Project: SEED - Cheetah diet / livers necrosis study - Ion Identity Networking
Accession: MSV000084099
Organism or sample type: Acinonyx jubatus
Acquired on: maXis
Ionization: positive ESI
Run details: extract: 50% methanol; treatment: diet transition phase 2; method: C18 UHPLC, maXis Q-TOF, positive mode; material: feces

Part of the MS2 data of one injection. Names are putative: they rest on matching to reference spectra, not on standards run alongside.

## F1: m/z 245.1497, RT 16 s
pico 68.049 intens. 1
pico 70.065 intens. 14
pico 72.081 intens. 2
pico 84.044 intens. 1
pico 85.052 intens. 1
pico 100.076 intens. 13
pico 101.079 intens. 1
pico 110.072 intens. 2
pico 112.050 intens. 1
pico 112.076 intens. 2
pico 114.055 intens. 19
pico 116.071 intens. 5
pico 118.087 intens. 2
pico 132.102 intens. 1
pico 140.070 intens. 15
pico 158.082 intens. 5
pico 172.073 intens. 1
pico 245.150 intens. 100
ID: Ion C11H21N2O4+, likely [M]+ of C11H21N2O4; structure open. Class: Carboxylic acids and derivatives. (p = 0.91).
Ranked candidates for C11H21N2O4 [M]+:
  C[N+](C)(C)C(CO)C(=O)N1CCCC1C(=O)O (in silico), p=0.18
  something else, p=0.82
Fragment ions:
  68.049 C4H6N+
  70.065 C4H8N+
  72.081 C4H10N+
  84.044 C4H6NO+
  100.076 C5H10NO+
  112.076 C6H10NO+
  114.055 C5H8NO2+
  116.071 C5H10NO2+
  118.087 C5H12NO2+
  132.102 C6H14NO2+
  140.070 C7H10NO2+
  158.082 C7H12NO3+ loss of C4H9NO
  245.150 C11H21N2O4+ precursor

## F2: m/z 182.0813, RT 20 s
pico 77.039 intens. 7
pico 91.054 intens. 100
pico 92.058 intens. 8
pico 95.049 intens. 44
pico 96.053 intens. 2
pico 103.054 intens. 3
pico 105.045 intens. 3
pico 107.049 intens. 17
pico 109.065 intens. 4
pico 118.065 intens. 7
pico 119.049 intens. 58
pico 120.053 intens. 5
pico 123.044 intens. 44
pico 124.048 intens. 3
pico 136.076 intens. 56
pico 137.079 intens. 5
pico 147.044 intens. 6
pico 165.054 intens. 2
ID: C9H11NO3, seen as [M+H]+. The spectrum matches Tyrosine, NC(Cc1ccc(O)cc1)C(=O)O (MSI level 2).
Fragment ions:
  77.039 C6H5+ phenyl
  91.054 C7H7+ benzyl/tropylium
  95.049 C6H7O+ from *c1ccc(O)cc1
  103.054 C8H7+ loss of CH5NO3
  107.049 C7H7O+ hydroxybenzyl
  109.065 C7H9O+ from *Cc1ccc(O)cc1
  118.065 C8H8N+ loss of CH2O2 + H2O
  119.049 C8H7O+ loss of CH5NO2
  123.044 C7H7O2+ loss of C2H5NO
  136.076 C8H10NO+ tyrosine immonium
  147.044 C9H7O2+ loss of H2O + NH3
  165.054 C9H9O3+ loss of NH3

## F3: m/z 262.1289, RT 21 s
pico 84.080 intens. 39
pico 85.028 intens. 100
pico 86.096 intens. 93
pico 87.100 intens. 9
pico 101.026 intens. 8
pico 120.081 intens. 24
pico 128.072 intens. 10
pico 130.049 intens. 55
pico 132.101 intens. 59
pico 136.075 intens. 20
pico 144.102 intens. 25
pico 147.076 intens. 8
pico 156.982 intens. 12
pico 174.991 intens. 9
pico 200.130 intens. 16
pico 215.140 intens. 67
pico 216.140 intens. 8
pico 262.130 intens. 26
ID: acylcarnitine; CAR 4:1;O2; C11H19NO6; [M+H]+.
Fragment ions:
  84.080 C5H10N+
  85.028 C4H5O2+
  86.096 C5H12N+
  120.081 C8H10N+
  130.049 C5H8NO3+
  132.101 C6H14NO2+
  136.075 C8H10NO+
  144.102 C7H14NO2+
  262.130 C11H20NO6+ precursor
